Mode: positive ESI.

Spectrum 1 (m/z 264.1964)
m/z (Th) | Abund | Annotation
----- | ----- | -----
205.122 | 100 | C13H17O2+ (C3H9N lost)
223.133 | 56 | 
264.196 | 23 | precursor
145.101 | 9 | C11H13+
189.127 | 7 | C13H17O+ (C3H9NO lost)
187.112 | 7 | C13H15O+ (C3H11NO lost)
105.070 | 6 | C8H9+
247.169 | 5 | C16H23O2+ (NH3 lost)
139.112 | 4 | 
159.117 | 3 | 
229.123 | 3 | 
-> Composition C16H26NO2+; not identified further. Retention time: 535 s.

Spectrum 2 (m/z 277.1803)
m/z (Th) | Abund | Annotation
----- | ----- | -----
137.060 | 100 | C8H9O2+
277.179 | 37 | precursor
81.070 | 16 | C6H9+
111.044 | 12 | C6H7O2+
259.170 | 11 | C17H23O2+ (H2O lost)
109.065 | 10 | C7H9O+
231.174 | 10 | C16H23O+ (CH2O2 lost)
161.096 | 9 | C11H13O+
95.086 | 8 | C7H11+
107.086 | 8 | C8H11+
121.101 | 8 | C9H13+
175.112 | 8 | C12H15O+
203.180 | 7 | C15H23+ (C2H2O3 lost)
133.101 | 7 | C10H13+
147.117 | 7 | C11H15+
115.075 | 7 | C6H11O2+
109.101 | 7 | C8H13+
171.138 | 6 | C10H19O2+
119.086 | 6 | C9H11+
149.096 | 6 | C10H13O+
135.117 | 5 | C10H15+
93.070 | 5 | C7H9+
213.164 | 5 | C16H21+ (CH2O2 + H2O lost)
105.070 | 5 | C8H9+
249.185 | 5 | C16H25O2+ (CO lost)
157.050 | 5 | 
157.101 | 5 | C12H13+
145.101 | 5 | C11H13+
-> Composition C17H25O3+; not identified further. Retention time: 534 s.

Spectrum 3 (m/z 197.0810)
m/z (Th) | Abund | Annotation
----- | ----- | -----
179.070 | 100 | C10H11O3+ (H2O lost)
197.081 | 94 | precursor
151.075 | 42 | C9H11O2+ (CH2O2 lost)
155.070 | 16 | C8H11O3+ (C2H2O lost)
123.080 | 6 | C8H11O+ (C2H2O3 lost)
133.065 | 6 | C9H9O+ (CH2O2 + H2O lost)
91.054 | 4 | C7H7+
119.049 | 3 | C8H7O+ (C2H6O3 lost)
95.086 | 3 | 
137.060 | 3 | C8H9O2+ (C2H4O2 lost)
-> [M+H]+ of Xanthoxylin (C10H12O4); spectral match. COc1cc(O)c(C(C)=O)c(OC)c1. Retention time: 531 s.

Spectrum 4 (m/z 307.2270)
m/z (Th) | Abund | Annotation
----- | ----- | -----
289.216 | 100 | C19H29O2+ (H2O lost)
225.044 | 33 | 
307.226 | 31 | precursor
289.180 | 23 | 
269.033 | 21 | 
95.086 | 20 | C7H11+
109.065 | 18 | C7H9O+
107.085 | 17 | C8H11+
261.221 | 17 | C18H29O+ (CH2O2 lost)
119.086 | 16 | C9H11+
81.070 | 15 | C6H9+
121.101 | 15 | C9H13+
109.101 | 15 | C8H13+
93.070 | 15 | C7H9+
159.117 | 13 | C12H15+
163.112 | 13 | C11H15O+
251.023 | 13 | 
105.070 | 12 | C8H9+
133.101 | 12 | C10H13+
135.080 | 12 | C9H11O+
165.127 | 11 | C11H17O+
261.185 | 11 | C17H25O2+ (C2H6O lost)
271.170 | 10 | 
145.101 | 10 | C11H13+
123.080 | 10 | C8H11O+
84.960 | 10 | 
173.132 | 9 | C13H17+
147.117 | 9 | C11H15+
-> Composition C19H31O3+; not identified further. Retention time: 536 s.

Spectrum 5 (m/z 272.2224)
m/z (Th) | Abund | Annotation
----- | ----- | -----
254.211 | 100 | C15H28NO2+ (H2O lost)
208.206 | 23 | C14H26N+ (CH2O2 + H2O lost)
95.086 | 14 | C7H11+
109.101 | 12 | C8H13+
191.179 | 9 | C14H23+ (CH7NO3 lost)
135.117 | 9 | C10H15+
152.143 | 9 | C10H18N+
121.101 | 8 | C9H13+
81.070 | 8 | C6H9+
236.201 | 7 | C15H26NO+ (2 H2O lost)
138.128 | 7 | C9H16N+
83.086 | 5 | C6H11+
226.217 | 5 | C14H28NO+ (CH2O2 lost)
209.190 | 5 | C14H25O+ (CH5NO2 lost)
97.101 | 5 | C7H13+
166.159 | 5 | C11H20N+
107.086 | 4 | C8H11+
218.190 | 4 | 
124.112 | 4 | 
93.070 | 4 | 
149.132 | 3 | 
-> C15H30NO3+; most likely C15H29NO3 as [M+H]+. No structure assigned. Retention time: 529 s.
Ranked candidates for C15H29NO3 [M+H]+: 15-amino-15-oxopentadecanoic acid, NC(=O)CCCCCCCCCCCCCC(=O)O (in silico) 16%; none of these 84%

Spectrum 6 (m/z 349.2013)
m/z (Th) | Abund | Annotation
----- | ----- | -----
349.199 | 100 | precursor
123.080 | 33 | C8H11O+
331.190 | 27 | C20H27O4+ (H2O lost)
175.112 | 21 | C12H15O+
95.086 | 18 | C7H11+
257.153 | 17 | C17H21O2+ (C3H8O3 lost)
107.086 | 17 | C8H11+
91.054 | 16 | C7H7+
285.185 | 15 | C19H25O2+ (CH2O2 + H2O lost)
303.195 | 14 | C19H27O3+ (CH2O2 lost)
313.180 | 14 | C20H25O3+ (2 H2O lost)
121.101 | 13 | C9H13+
119.086 | 12 | C9H11+
93.070 | 11 | C7H9+
159.117 | 11 | C12H15+
203.107 | 10 | C13H15O2+
133.101 | 10 | C10H13+
163.112 | 10 | C11H15O+
171.117 | 10 | C13H15+
187.112 | 10 | C13H15O+
157.101 | 10 | C12H13+
147.117 | 10 | C11H15+
109.101 | 10 | C8H13+
81.070 | 10 | C6H9+
105.070 | 9 | C8H9+
193.086 | 9 | C11H13O3+
227.144 | 9 | C16H19O+
149.096 | 9 | C10H13O+
-> Composition C20H29O5+; not identified further. Retention time: 532 s.

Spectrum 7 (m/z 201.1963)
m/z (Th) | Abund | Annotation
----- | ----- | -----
130.159 | 100 | C8H20N+ (C3H5NO lost)
95.086 | 15 | C7H11+
201.196 | 13 | precursor
81.070 | 13 | C6H9+
85.065 | 11 | C5H9O+
99.117 | 10 | C7H15+
159.117 | 9 | 
109.101 | 9 | C8H13+ (C3H12N2O lost)
143.086 | 8 | 
123.117 | 7 | C9H15+ (C2H10N2O lost)
145.101 | 7 | 
156.138 | 7 | C9H18NO+ (C2H7N lost)
99.081 | 7 | C6H11O+
173.096 | 6 | 
96.089 | 5 | 
148.120 | 5 | 
82.073 | 4 | 
173.133 | 4 | 
131.085 | 4 | 
83.086 | 4 | 
107.086 | 3 | 
159.081 | 3 | 
157.101 | 3 | 
155.086 | 3 | 
-> C11H25N2O+; most likely C11H24N2O as [M+H]+. No structure assigned. Retention time: 533 s.

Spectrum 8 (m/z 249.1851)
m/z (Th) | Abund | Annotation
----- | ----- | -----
249.185 | 100 | precursor
189.164 | 28 | C14H21+ (C2H4O2 lost)
203.179 | 23 | C15H23+ (CH2O2 lost)
163.148 | 23 | C12H19+ (C4H6O2 lost)
147.117 | 23 | C11H15+
133.101 | 21 | C10H13+
221.190 | 20 | C15H25O+ (CO lost)
161.133 | 16 | C12H17+ (C4H8O2 lost)
107.086 | 15 | C8H11+
177.164 | 13 | C13H21+ (C3H4O2 lost)
95.086 | 13 | C7H11+
213.164 | 11 | C16H21+ (2 H2O lost)
121.101 | 11 | C9H13+
231.174 | 11 | C16H23O+ (H2O lost)
119.086 | 9 | C9H11+
81.070 | 8 | C6H9+
165.127 | 8 | C11H17O+ (C5H8O lost)
207.174 | 7 | C14H23O+ (C2H2O lost)
109.101 | 7 | C8H13+
149.133 | 6 | C11H17+
135.117 | 5 | C10H15+
231.139 | 5 | 
189.128 | 5 | C13H17O+ (C3H8O lost)
93.070 | 5 | C7H9+
105.070 | 4 | C8H9+
173.133 | 4 | C13H17+ (C3H8O2 lost)
83.086 | 4 | C6H11+
123.117 | 4 | C9H15+
-> Composition C16H25O2+; not identified further. Retention time: 537 s.

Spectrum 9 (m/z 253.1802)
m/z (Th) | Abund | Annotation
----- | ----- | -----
127.075 | 100 | C7H11O2+
95.049 | 90 | C6H7O+
121.101 | 13 | C9H13+
235.169 | 8 | C15H23O2+ (H2O lost)
119.086 | 8 | C9H11+
107.086 | 7 | C8H11+
85.065 | 6 | C5H9O+
95.086 | 6 | C7H11+
145.101 | 6 | 
189.164 | 6 | C14H21+ (CH2O2 + H2O lost)
81.070 | 6 | C6H9+
159.117 | 5 | C12H15+ (C3H10O3 lost)
221.153 | 5 | C14H21O2+ (CH4O lost)
217.159 | 5 | C15H21O+ (2 H2O lost)
161.132 | 5 | C12H17+ (C3H8O3 lost)
133.101 | 5 | C10H13+
109.101 | 5 | C8H13+
175.148 | 5 | C13H19+ (C2H6O3 lost)
109.065 | 5 | C7H9O+
203.143 | 5 | C14H19O+ (CH6O2 lost)
179.143 | 4 | C12H19O+ (C3H6O2 lost)
185.132 | 4 | C14H17+ (CH8O3 lost)
177.128 | 4 | C12H17O+ (C3H8O2 lost)
253.182 | 4 | precursor
105.070 | 4 | C8H9+
123.080 | 4 | C8H11O+
135.117 | 4 | C10H15+
93.070 | 4 | 
-> C15H25O3+; most likely C15H24O3 as [M+H]+. No structure assigned. Retention time: 534 s.

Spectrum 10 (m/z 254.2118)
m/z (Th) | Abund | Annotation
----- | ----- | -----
254.212 | 100 | precursor
208.206 | 46 | C14H26N+ (CH2O2 lost)
95.086 | 36 | C7H11+
109.101 | 28 | C8H13+
135.117 | 20 | C10H15+
121.101 | 20 | C9H13+
81.070 | 19 | C6H9+
152.143 | 18 | C10H18N+
191.179 | 17 | C14H23+ (CH5NO2 lost)
138.128 | 15 | C9H16N+
83.086 | 14 | C6H11+
97.101 | 12 | C7H13+
93.070 | 12 | C7H9+
107.086 | 12 | C8H11+
236.201 | 10 | C15H26NO+ (H2O lost)
166.159 | 10 | C11H20N+ (C4H8O2 lost)
226.217 | 9 | C14H28NO+ (CO lost)
124.112 | 9 | C8H14N+
209.190 | 8 | C14H25O+ (CH3NO lost)
149.133 | 7 | C11H17+
218.190 | 7 | C15H24N+ (2 H2O lost)
123.117 | 7 | C9H15+
97.065 | 6 | C6H9O+
79.054 | 6 | C6H7+
111.117 | 6 | C8H15+
85.101 | 5 | C6H13+
111.080 | 5 | C7H11O+
236.173 | 5 | 
-> Composition C15H28NO2+; not identified further. Retention time: 530 s.

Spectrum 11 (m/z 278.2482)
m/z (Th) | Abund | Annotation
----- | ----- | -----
233.190 | 100 | C16H25O+ (C2H7N lost)
278.248 | 96 | precursor
149.096 | 35 | C10H13O+
140.071 | 16 | 
135.080 | 15 | C9H11O+
163.112 | 15 | C11H15O+
121.065 | 10 | C8H9O+
177.128 | 7 | C12H17O+
261.150 | 6 | 
81.070 | 5 | C6H9+
121.101 | 5 | C9H13+
107.086 | 5 | C8H11+
95.086 | 5 | C7H11+
137.060 | 5 | 
153.128 | 5 | C10H17O+
122.060 | 5 | C7H8NO+
83.086 | 4 | C6H11+
260.172 | 4 | 
159.117 | 4 | 
233.079 | 4 | 
109.101 | 4 | C8H13+
133.101 | 4 | 
111.081 | 4 | 
87.044 | 3 | 
93.070 | 3 | 
260.202 | 3 | 
260.238 | 3 | 
138.064 | 3 | 
-> Composition C18H32NO+; not identified further. Retention time: 533 s.

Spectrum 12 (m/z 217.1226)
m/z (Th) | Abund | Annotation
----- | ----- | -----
111.044 | 100 | C6H7O2+
171.117 | 64 | C13H15+ (CH2O2 lost)
157.101 | 57 | C12H13+ (C2H4O2 lost)
217.122 | 46 | precursor
189.127 | 37 | C13H17O+ (CO lost)
199.112 | 30 | C14H15O+ (H2O lost)
156.093 | 18 | C12H12+•
175.112 | 13 | C12H15O+ (C2H2O lost)
83.049 | 12 | C5H7O+
131.086 | 10 | C10H11+ (C4H6O2 lost)
173.132 | 8 | C13H17+ (CO2 lost)
142.078 | 8 | 
159.080 | 6 | C11H11O+ (C3H6O lost)
143.086 | 5 | C11H11+ (C3H6O2 lost)
133.065 | 4 | C9H9O+ (C5H8O lost)
119.086 | 4 | C9H11+ (C5H6O2 lost)
202.099 | 4 | 
145.101 | 3 | 
-> Composition C14H17O2+; not identified further. Retention time: 537 s.

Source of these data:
Source given for the study: environmental samples
Mass spectrometer: Q Exactive
Preparation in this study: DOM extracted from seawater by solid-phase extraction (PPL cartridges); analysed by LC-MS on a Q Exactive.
Material: coral reef seawater dissolved organic matter
Method: Q Exactive LC-MS
Extract: solid-phase extraction (PPL)
Setting: coral reef
Study: DOM - Curacao Coral Reef
